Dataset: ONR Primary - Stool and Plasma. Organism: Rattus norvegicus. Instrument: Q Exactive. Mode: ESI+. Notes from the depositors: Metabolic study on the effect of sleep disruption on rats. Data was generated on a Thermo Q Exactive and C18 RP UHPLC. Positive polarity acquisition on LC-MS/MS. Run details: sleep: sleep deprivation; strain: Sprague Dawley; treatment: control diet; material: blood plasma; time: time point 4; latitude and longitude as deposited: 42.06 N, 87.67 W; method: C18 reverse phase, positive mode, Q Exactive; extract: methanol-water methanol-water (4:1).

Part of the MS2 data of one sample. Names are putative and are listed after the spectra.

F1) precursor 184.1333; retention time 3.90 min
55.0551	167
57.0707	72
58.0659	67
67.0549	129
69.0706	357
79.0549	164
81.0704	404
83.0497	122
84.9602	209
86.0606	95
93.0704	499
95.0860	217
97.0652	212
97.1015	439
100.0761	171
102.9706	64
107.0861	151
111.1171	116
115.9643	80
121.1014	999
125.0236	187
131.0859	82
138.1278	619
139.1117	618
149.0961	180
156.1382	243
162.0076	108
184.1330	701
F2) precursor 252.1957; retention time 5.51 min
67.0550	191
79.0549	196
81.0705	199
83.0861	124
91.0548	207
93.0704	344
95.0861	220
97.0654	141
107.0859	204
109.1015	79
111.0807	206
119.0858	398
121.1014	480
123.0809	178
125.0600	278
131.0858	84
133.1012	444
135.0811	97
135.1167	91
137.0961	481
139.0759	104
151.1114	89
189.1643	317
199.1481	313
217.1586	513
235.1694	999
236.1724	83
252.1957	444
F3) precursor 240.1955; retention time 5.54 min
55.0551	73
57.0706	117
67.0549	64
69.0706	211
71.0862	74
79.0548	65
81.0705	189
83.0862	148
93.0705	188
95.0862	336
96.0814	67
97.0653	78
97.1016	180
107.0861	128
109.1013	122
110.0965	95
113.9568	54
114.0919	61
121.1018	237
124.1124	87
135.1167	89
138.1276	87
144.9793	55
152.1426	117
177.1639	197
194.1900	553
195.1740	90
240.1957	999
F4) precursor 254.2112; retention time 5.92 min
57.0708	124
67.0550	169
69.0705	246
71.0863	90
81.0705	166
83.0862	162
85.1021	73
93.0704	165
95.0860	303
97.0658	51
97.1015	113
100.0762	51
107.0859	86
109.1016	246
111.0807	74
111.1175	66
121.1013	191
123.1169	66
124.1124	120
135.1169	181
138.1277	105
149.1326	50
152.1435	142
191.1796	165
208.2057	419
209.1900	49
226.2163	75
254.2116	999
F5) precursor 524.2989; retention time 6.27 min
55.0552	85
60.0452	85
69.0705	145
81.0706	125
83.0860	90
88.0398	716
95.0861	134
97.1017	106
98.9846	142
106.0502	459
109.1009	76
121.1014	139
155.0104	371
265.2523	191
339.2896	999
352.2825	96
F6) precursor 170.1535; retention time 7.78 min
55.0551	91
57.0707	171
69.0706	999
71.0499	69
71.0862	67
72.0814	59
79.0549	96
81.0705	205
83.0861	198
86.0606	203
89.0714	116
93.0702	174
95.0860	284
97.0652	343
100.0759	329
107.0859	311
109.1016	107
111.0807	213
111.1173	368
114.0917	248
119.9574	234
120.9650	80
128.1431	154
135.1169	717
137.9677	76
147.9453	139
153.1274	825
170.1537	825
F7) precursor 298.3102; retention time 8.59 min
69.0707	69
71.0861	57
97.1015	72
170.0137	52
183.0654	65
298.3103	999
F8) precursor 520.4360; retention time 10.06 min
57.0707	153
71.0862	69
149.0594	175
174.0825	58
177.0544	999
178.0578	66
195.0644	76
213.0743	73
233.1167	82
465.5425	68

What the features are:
F1 (184.1333): Ion formula C10H18NO2+; adduct and structure open.
Peak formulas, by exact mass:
  55.0551 C4H7+
  57.0707 C4H9+
  58.0659 C3H8N+
  67.0549 C5H7+
  69.0706 C5H9+
  79.0549 C6H7+
  81.0704 C6H9+
  83.0497 C5H7O+
  86.0606 C4H8NO+ loss of C6H10O
  93.0704 C7H9+ loss of C3H9NO2
  95.0860 C7H11+ loss of C3H7NO2
  97.0652 C6H9O+ loss of C4H9NO
  97.1015 C7H13+ loss of C3H5NO2
  100.0761 C5H10NO+ loss of C5H8O
  107.0861 C8H11+ loss of C2H7NO2
  111.1171 C8H15+ loss of C2H3NO2
  121.1014 C9H13+ loss of CH5NO2
  131.0859 C10H11+ loss of 2 H2O + NH3
  138.1278 C9H16N+ loss of CH2O2
  139.1117 C9H15O+ loss of CH3NO
  149.0961 C10H13O+ loss of H2O + NH3
  156.1382 C9H18NO+ loss of CO
  184.1330 precursor
Chance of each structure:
  azacycloundecane-2,11-dione, O=C1CCCCCCCCC(=O)N1 as [M+H]+ 0.08
  10-amino-10-oxodecanoic acid, NC(=O)CCCCCCCCC(=O)O as [M+H-H2O]+ 0.05
  something else 0.87
F2 (252.1957): Ion formula C15H26NO2+; adduct and structure open.
Peak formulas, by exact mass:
  67.0550 C5H7+
  79.0549 C6H7+
  81.0705 C6H9+
  83.0861 C6H11+
  91.0548 C7H7+
  93.0704 C7H9+
  95.0861 C7H11+
  97.0654 C6H9O+
  107.0859 C8H11+
  109.1015 C8H13+
  111.0807 C7H11O+
  119.0858 C9H11+
  121.1014 C9H13+
  123.0809 C8H11O+
  125.0600 C7H9O2+
  131.0858 C10H11+
  133.1012 C10H13+
  135.0811 C9H11O+
  135.1167 C10H15+
  137.0961 C9H13O+
  139.0759 C8H11O2+
  151.1114 C10H15O+
  189.1643 C14H21+ loss of CH5NO2
  199.1481 C15H19+ loss of 2 H2O + NH3
  217.1586 C15H21O+ loss of H2O + NH3
  235.1694 C15H23O2+ loss of NH3
  252.1957 precursor
F3 (240.1955): Ion formula C14H26NO2+; adduct and structure open.
Peak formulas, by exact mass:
  55.0551 C4H7+
  57.0706 C4H9+
  67.0549 C5H7+
  69.0706 C5H9+
  71.0862 C5H11+
  79.0548 C6H7+
  81.0705 C6H9+
  83.0862 C6H11+
  93.0705 C7H9+
  95.0862 C7H11+
  96.0814 C6H10N+
  97.0653 C6H9O+
  97.1016 C7H13+
  107.0861 C8H11+
  109.1013 C8H13+
  110.0965 C7H12N+
  114.0919 C6H12NO+
  121.1018 C9H13+
  124.1124 C8H14N+
  135.1167 C10H15+
  138.1276 C9H16N+
  177.1639 C13H21+ loss of CH5NO2
  194.1900 C13H24N+ loss of CH2O2
  195.1740 C13H23O+ loss of CH3NO
  240.1957 precursor
Chance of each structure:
  14-amino-14-oxotetradecanoic acid, NC(=O)CCCCCCCCCCCCC(=O)O as [M+H-H2O]+ (in silico) 0.11
  azacyclopentadecane-2,15-dione, O=C1CCCCCCCCCCCCC(=O)N1 as [M+H]+ 0.09
  13-cyanotridecanoic acid, N#CCCCCCCCCCCCCC(=O)O as [M+H]+ 0.05
  something else 0.75
F4 (254.2112): Ion formula C15H28NO2+; adduct and structure open.
Peak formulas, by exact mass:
  57.0708 C4H9+
  67.0550 C5H7+
  69.0705 C5H9+
  71.0863 C5H11+
  81.0705 C6H9+
  83.0862 C6H11+
  85.1021 C6H13+
  93.0704 C7H9+
  95.0860 C7H11+
  97.0658 C6H9O+
  97.1015 C7H13+
  100.0762 C5H10NO+
  107.0859 C8H11+
  109.1016 C8H13+
  111.0807 C7H11O+
  111.1175 C8H15+
  121.1013 C9H13+
  123.1169 C9H15+
  124.1124 C8H14N+
  135.1169 C10H15+
  138.1277 C9H16N+
  149.1326 C11H17+
  152.1435 C10H18N+
  191.1796 C14H23+ loss of CH5NO2
  208.2057 C14H26N+ loss of CH2O2
  209.1900 C14H25O+ loss of CH3NO
  226.2163 C14H28NO+ loss of CO
  254.2116 precursor
F5 (524.2989): Tentative: LPS 18:1 (C24H46NO9P, [M+H]+). Double-bond position and branching are not determined.
Peak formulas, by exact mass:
  81.0706 C6H9+
  88.0398 C3H6NO2+
  98.9846 H4O4P+
  106.0502 C3H8NO3+
  109.1009 C8H13+
  121.1014 C9H13+
  155.0104 C3H8O5P+
  265.2523 C18H33O+
  339.2896 C21H39O3+
F6 (170.1535): Ion formula C10H20NO+; adduct and structure open.
Peak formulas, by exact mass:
  55.0551 C4H7+
  57.0707 C4H9+
  69.0706 C5H9+
  71.0499 C4H7O+ loss of C6H13N
  71.0862 C5H11+ loss of C5H9NO
  72.0814 C4H10N+ loss of C6H10O
  79.0549 C6H7+ loss of C4H13NO
  81.0705 C6H9+ loss of C4H11NO
  83.0861 C6H11+ loss of C4H9NO
  86.0606 C4H8NO+ loss of C6H12
  93.0702 C7H9+ loss of C3H11NO
  95.0860 C7H11+ loss of C3H9NO
  97.0652 C6H9O+ loss of C4H11N
  100.0759 C5H10NO+ loss of C5H10
  107.0859 C8H11+ loss of C2H9NO
  109.1016 C8H13+ loss of C2H7NO
  111.0807 C7H11O+ loss of C3H9N
  111.1173 C8H15+ loss of C2H5NO
  114.0917 C6H12NO+ loss of C4H8
  128.1431 C8H18N+ loss of C2H2O
  135.1169 C10H15+ loss of H2O + NH3
  153.1274 C10H17O+ loss of NH3
  170.1537 precursor
F7 (298.3102): Ion formula C19H40NO+; adduct and structure open.
Peak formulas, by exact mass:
  69.0707 C5H9+
  71.0861 C5H11+
  97.1015 C7H13+
  298.3103 precursor
F8 (520.4360): Ion C32H58NO4+, likely [M+NH4]+ of C32H54O4; structure open.
Peak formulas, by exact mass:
  57.0707 C4H9+
  71.0862 C5H11+
  149.0594 C9H9O2+
  177.0544 C10H9O3+
  233.1167 C14H17O3+
